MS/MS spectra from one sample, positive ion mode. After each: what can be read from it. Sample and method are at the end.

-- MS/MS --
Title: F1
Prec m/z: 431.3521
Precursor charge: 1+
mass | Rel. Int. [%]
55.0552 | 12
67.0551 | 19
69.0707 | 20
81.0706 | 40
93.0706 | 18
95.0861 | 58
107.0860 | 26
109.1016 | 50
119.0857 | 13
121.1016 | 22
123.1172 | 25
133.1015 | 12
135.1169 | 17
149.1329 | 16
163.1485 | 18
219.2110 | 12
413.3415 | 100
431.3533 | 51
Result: Level 3: related to the [M+H]+ ion of Alpha-Boswellic acid, CC1(C)CCC2(C)CCC3(C)C(=CCC4C5(C)CCC(O)C(C)(C(=O)O)C5CCC43C)C2C1, with -C2H2 (-26.0157 Da). 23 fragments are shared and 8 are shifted. That gives C28H46O3 ([M+H]+). Probably C2H2 fewer; the site is not known. Treat the relationship as a lead only. CE 27.5.
Fragment ions: 431.3533: C28H47O3+ (precursor); 413.3415: C28H45O2+ (H2O lost); 219.2110: C16H27+; 163.1485: C12H19+; 149.1329: C11H17+; 135.1169: C10H15+; 133.1015: C10H13+; 123.1172: C9H15+; 121.1016: C9H13+; 119.0857: C9H11+; 109.1016: C8H13+; 107.0860: C8H11+; 95.0861: C7H11+; 93.0706: C7H9+; 81.0706: C6H9+; 69.0707: C5H9+; 67.0551: C5H7+; 55.0552: C4H7+

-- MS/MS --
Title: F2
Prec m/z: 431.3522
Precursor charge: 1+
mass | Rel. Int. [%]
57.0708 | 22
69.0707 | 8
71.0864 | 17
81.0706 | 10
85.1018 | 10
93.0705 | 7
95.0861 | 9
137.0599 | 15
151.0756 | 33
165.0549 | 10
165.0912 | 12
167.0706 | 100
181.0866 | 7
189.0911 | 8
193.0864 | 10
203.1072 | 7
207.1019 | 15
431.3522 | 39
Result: Ion formula C28H47O3+; adduct and structure open. Confidence 0.99. CE 27.5.
Fragment ions: 431.3522: C28H47O3+ (precursor); 207.1019: C12H15O3+; 203.1072: C13H15O2+; 193.0864: C11H13O3+; 189.0911: C12H13O2+; 181.0866: C10H13O3+; 167.0706: C9H11O3+; 165.0912: C10H13O2+; 165.0549: C9H9O3+; 151.0756: C9H11O2+; 137.0599: C8H9O2+; 95.0861: C7H11+; 93.0705: C7H9+; 85.1018: C6H13+; 81.0706: C6H9+; 71.0864: C5H11+; 69.0707: C5H9+; 57.0708: C4H9+

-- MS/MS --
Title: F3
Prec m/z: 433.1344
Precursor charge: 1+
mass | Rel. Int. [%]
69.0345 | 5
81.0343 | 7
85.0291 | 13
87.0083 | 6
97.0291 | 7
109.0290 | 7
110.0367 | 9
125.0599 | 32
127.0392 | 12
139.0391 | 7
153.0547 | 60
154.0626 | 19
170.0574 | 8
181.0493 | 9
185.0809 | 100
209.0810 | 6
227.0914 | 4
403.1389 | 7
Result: C18H25O12+; most likely C18H24O12 as [M+H]+. No structure assigned. Confidence 0.98. CE 27.5.
Fragment ions: 227.0914: C11H15O5+; 209.0810: C11H13O4+; 185.0809: C9H13O4+; 181.0493: C9H9O4+; 154.0626: C8H10O3+•; 153.0547: C8H9O3+; 139.0391: C7H7O3+; 127.0392: C6H7O3+; 125.0599: C7H9O2+; 109.0290: C6H5O2+; 97.0291: C5H5O2+; 87.0083: C3H3O3+; 85.0291: C4H5O2+; 81.0343: C5H5O+; 69.0345: C4H5O+

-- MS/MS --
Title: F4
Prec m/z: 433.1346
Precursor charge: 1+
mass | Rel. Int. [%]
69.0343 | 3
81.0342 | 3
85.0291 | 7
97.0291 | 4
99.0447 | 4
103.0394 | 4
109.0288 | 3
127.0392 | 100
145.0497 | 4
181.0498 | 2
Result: C18H25O12+; most likely C18H24O12 as [M+H]+. No structure assigned. Confidence 0.97. CE 27.5.
Possible structures for C18H24O12 [M+H]+ (probability): Licoagroside B, Cc1occc(=O)c1OC1OC(COC(=O)CC(C)(O)CC(=O)O)C(O)C(O)C1O 30%; other 70%
Fragment ions: 127.0392: C6H7O3+; 103.0394: C4H7O3+; 99.0447: C5H7O2+; 97.0291: C5H5O2+; 85.0291: C4H5O2+

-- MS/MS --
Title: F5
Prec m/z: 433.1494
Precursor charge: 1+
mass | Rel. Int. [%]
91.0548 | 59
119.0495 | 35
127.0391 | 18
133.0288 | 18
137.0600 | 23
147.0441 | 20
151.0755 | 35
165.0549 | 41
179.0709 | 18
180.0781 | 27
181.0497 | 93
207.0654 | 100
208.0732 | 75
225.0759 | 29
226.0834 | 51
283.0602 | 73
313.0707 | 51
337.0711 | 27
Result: Ion formula probably C22H25O9+. Confidence 0.87. CE 27.5.
Fragment ions: 337.0711: C19H13O6+ (C3H12O3 lost); 313.0707: C17H13O6+; 283.0602: C16H11O5+; 226.0834: C11H14O5+•; 225.0759: C11H13O5+; 208.0732: C11H12O4+•; 207.0654: C11H11O4+; 181.0497: C9H9O4+; 180.0781: C10H12O3+•; 179.0709: C10H11O3+; 165.0549: C9H9O3+; 151.0755: C9H11O2+; 147.0441: C9H7O2+; 137.0600: C8H9O2+; 133.0288: C8H5O2+; 127.0391: C6H7O3+; 119.0495: C8H7O+; 91.0548: C7H7+

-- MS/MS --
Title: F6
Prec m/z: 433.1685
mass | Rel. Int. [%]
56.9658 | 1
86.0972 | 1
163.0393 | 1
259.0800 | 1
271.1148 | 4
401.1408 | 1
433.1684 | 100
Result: Unassigned. CE 27.5.

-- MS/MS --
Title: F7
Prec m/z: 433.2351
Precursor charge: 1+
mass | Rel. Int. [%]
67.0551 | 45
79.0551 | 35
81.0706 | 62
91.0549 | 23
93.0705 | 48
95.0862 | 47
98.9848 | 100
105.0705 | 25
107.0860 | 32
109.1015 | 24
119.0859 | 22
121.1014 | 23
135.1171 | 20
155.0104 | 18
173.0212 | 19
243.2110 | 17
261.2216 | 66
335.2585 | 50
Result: C21H38O7P+; most likely C21H37O7P as [M+H]+. No structure assigned. Class: Glycerophospholipids. Confidence 0.92. CE 27.5.
Fragment ions: 335.2585: C21H35O3+ (H3PO4 lost); 261.2216: C18H29O+; 243.2110: C18H27+; 173.0212: C3H10O6P+; 155.0104: C3H8O5P+; 135.1171: C10H15+; 121.1014: C9H13+; 119.0859: C9H11+; 109.1015: C8H13+; 107.0860: C8H11+; 105.0705: C8H9+; 98.9848: H4O4P+; 95.0862: C7H11+; 93.0705: C7H9+; 91.0549: C7H7+; 81.0706: C6H9+; 79.0551: C6H7+; 67.0551: C5H7+

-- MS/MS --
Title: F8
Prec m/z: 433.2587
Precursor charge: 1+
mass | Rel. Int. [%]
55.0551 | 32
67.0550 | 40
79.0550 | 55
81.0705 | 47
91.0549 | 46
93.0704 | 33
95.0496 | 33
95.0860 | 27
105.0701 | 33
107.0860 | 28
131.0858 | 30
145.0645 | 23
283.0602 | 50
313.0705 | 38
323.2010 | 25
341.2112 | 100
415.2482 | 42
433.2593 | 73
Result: Ion formula C25H37O6+; adduct and structure open. Confidence 1.00. CE 27.5.
Fragment ions: 433.2593: C25H37O6+ (precursor); 415.2482: C25H35O5+ (H2O lost); 341.2112: C22H29O3+ (C3H8O3 lost); 323.2010: C22H27O2+; 145.0645: C10H9O+; 131.0858: C10H11+; 107.0860: C8H11+; 105.0701: C8H9+; 95.0860: C7H11+; 95.0496: C6H7O+; 93.0704: C7H9+; 91.0549: C7H7+; 81.0705: C6H9+; 79.0550: C6H7+; 67.0550: C5H7+; 55.0551: C4H7+

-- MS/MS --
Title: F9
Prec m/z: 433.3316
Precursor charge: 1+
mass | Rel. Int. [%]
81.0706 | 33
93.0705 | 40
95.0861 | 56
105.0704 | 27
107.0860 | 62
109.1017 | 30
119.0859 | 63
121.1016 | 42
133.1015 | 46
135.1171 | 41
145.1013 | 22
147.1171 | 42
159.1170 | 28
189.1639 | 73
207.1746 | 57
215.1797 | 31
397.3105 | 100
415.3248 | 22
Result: Level 3: related to the [M+H-H2O]+ ion of Deoxycholic acid, CC(CCC(=O)O)C1CCC2C3CCC4CC(O)CCC4(C)C3CC(O)C12C, with +C3H6O (+58.0419 Da). 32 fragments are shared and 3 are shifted. That gives C27H45O4+. Treat the relationship as a lead only. CE 27.5.
Fragment ions: 397.3105: C27H41O2+ (2 H2O lost); 215.1797: C16H23+; 207.1746: C14H23O+; 189.1639: C14H21+; 159.1170: C12H15+; 147.1171: C11H15+; 145.1013: C11H13+; 135.1171: C10H15+; 133.1015: C10H13+; 121.1016: C9H13+; 119.0859: C9H11+; 109.1017: C8H13+; 107.0860: C8H11+; 105.0704: C8H9+; 95.0861: C7H11+; 93.0705: C7H9+; 81.0706: C6H9+

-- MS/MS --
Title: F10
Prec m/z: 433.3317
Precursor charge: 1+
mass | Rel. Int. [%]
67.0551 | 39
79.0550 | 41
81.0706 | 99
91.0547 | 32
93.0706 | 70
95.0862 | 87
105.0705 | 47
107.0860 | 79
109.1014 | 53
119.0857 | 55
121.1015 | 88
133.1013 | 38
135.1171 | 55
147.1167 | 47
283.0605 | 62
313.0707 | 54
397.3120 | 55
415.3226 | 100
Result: Ion formula C27H45O4+; adduct and structure open. Confidence 1.00. CE 27.5.
Possible structures for C27H44O4 [M+H]+ (probability): Calcitetrol, C=C1C(=CC=C2CCCC3(C)C2CCC3C(C)CCC(O)C(C)(C)O)CC(O)CC1O 17%; 3beta,4beta-dihydroxycholest-5-en-26-oate, CC(CCCC(C)C1CCC2C3CC=C4C(O)C(O)CCC4(C)C3CCC12C)C(=O)O 4%; other 79%
Fragment ions: 415.3226: C27H43O3+ (H2O lost); 397.3120: C27H41O2+ (2 H2O lost); 147.1167: C11H15+; 135.1171: C10H15+; 133.1013: C10H13+; 121.1015: C9H13+; 119.0857: C9H11+; 109.1014: C8H13+; 107.0860: C8H11+; 105.0705: C8H9+; 95.0862: C7H11+; 93.0706: C7H9+; 91.0547: C7H7+; 81.0706: C6H9+; 79.0550: C6H7+; 67.0551: C5H7+

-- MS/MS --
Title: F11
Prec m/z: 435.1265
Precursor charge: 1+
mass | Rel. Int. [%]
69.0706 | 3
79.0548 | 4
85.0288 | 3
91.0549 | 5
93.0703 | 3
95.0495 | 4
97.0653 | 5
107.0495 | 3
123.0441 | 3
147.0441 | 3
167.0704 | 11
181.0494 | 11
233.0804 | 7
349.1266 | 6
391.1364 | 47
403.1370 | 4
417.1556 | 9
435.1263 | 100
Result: C19H24NaO10+; most likely C19H24O10 as [M+Na]+. No structure assigned. Confidence 0.97. CE 27.5.
Possible structures for C19H24O10 [M+Na]+ (probability): C=CCc1ccc(OC2OC(COC(=O)CC(=O)O)C(O)C(O)C2O)c(OC)c1 22%; other 78%
Fragment ions: 435.1263: C19H24NaO10+ (precursor); 391.1364: C18H24NaO8+ (CO2 lost); 349.1266: C16H22NaO7+ (C3H2O3 lost); 233.0804: C13H13O4+; 181.0494: C9H9O4+; 167.0704: C9H11O3+; 147.0441: C9H7O2+; 123.0441: C7H7O2+; 107.0495: C7H7O+; 97.0653: C6H9O+; 95.0495: C6H7O+; 93.0703: C7H9+; 91.0549: C7H7+; 85.0288: C4H5O2+; 79.0548: C6H7+; 69.0706: C5H9+

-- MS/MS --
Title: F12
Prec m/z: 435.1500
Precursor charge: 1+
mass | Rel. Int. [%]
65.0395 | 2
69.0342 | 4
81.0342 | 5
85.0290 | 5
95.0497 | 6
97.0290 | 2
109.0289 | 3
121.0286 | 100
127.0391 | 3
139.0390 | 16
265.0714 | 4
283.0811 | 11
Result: C18H27O12+; most likely C18H26O12 as [M+H]+. No structure assigned. Confidence 0.97. CE 27.5.
Possible structures for C18H26O12 [M+H]+ (probability): O=C(OCC1OC(OCC(O)C(O)C(O)CO)C(O)C(O)C1O)c1ccc(O)cc1 12%; other 88%
Fragment ions: 283.0811: C13H15O7+; 139.0390: C7H7O3+; 121.0286: C7H5O2+; 95.0497: C6H7O+; 85.0290: C4H5O2+; 81.0342: C5H5O+; 69.0342: C4H5O+

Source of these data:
Study organism: Phyllostachys edulis
Instrument: Q Exactive
Data set: Reference metabolome of Phyllostachys edulis, several tissues, redundant spectra removed
